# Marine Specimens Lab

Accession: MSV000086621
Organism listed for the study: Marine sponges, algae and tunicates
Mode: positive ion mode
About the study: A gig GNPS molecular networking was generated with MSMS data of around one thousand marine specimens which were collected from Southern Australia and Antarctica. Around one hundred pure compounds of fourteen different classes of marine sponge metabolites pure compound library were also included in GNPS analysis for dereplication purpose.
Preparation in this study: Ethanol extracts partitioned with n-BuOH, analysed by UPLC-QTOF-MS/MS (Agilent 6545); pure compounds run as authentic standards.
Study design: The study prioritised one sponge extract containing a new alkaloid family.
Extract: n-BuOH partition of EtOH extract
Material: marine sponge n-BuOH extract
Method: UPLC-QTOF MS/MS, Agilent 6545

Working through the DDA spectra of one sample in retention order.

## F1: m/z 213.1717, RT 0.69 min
[53.0407   2 / 54.0424   2 / 55.0544   100 = C4H7+ / 56.0588   4 / 57.0707   5 = C4H9+ / 58.9555   4 / 60.0558   6 / 61.0120   1 / 67.0411   2 / 72.0809   17 = C4H10N+ / 73.0820   2 / 83.0500   31 = C5H7O+ / 84.0506   2 / 90.9811   2 / 97.0745   4 = C5H9N2+ / 105.9648   2 / 121.9430   4 / 168.1056   2]
-> Ion C10H21N4O+, likely [M+H]+ of C10H20N4O; structure open.
Candidates for C10H20N4O [M+H]+, with the chance of each: CC(C)=CC(=O)NCCCCNC(=N)N (in silico): 0.13; CC=C(C)C(=O)NCCCCNC(=N)N (in silico): 0.09; something else: 0.78

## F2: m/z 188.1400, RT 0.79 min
[53.0377   5 = C4H5+ / 55.0549   100 = C4H7+ / 56.0506   30 = C3H6N+ / 59.0500   14 = C3H7O+ / 60.0571   4 / 82.9795   4 / 83.0488   10 = C5H7O+ / 85.0581   4 / 95.0485   5 = C6H7O+ (C2H11N3O lost) / 100.0747   6 = C5H10NO+ (C3H8N2O lost) / 101.0616   7 / 101.0755   2]
-> Ion C8H18N3O2+, likely [M+H]+ of C8H17N3O2; structure open.
Candidates for C8H17N3O2 [M+H]+, with the chance of each: 5-[[amino(ethylamino)methylidene]amino]pentanoic acid, CCNC(N)=NCCCCC(=O)O: 0.10; something else: 0.90

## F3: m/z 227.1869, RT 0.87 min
[55.0539   100 = C4H7+ / 55.9320   2 / 56.0560   2 / 57.0692   6 = C4H9+ / 58.0714   2 / 61.0096   6 / 83.0490   61 = C5H7O+ / 84.0779   4 / 86.0966   14 = C5H12N+ / 98.9791   4 / 105.0015   4 / 111.0914   3 / 137.0240   3 / 146.9756   4 / 147.9731   2 / 149.9849   2 / 158.0691   7 / 215.1190   5]
-> Ion C11H23N4O+, likely [M+H]+ of C11H22N4O; structure open.

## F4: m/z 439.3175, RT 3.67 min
[57.0326   15 = C3H5O+ / 57.0701   19 = C4H9+ / 71.0850   13 = C5H11+ / 75.0439   9 = C3H7O2+ / 80.9713   3 / 83.0836   2 / 85.1010   4 / 89.0591   2 / 95.0833   2 / 98.9848   100 = H4O4P+ / 109.0738   2 / 127.0137   6 / 145.0116   1 / 159.0765   2 / 190.0945   2 / 279.9121   1 / 339.1768   2 / 367.3716   2]
-> Ion C22H48O6P+, likely [M+H]+ of C22H47O6P; structure open.

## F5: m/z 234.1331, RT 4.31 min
[57.0334   100 = C3H5O+ / 58.0643   22 = C3H8N+ / 59.0366   9 / 59.0662   5 / 60.0794   27 = C3H10N+ / 67.0545   5 = C5H7+ / 73.0290   36 = C3H5O2+ / 77.0381   7 = C6H5+ / 95.0485   9 = C6H7O+ / 98.0573   9 / 102.0883   14 / 103.0398   20 = C4H7O3+ / 104.1097   34 / 105.0308   8 / 108.0784   5 / 119.0825   11 / 135.0757   7 / 177.1243   9]
-> Ion formula C10H20NO5+; adduct and structure open.
Candidates, with the chance of each: C[N+](C)(C)CCOC(=O)C(O)CCC(=O)O as [M]+ (in silico): 0.09; Hydroxypropionylcarnitine, C[N+](C)(C)CC(CC(=O)[O-])OC(=O)CCO as [M+H]+: 0.06; something else: 0.85
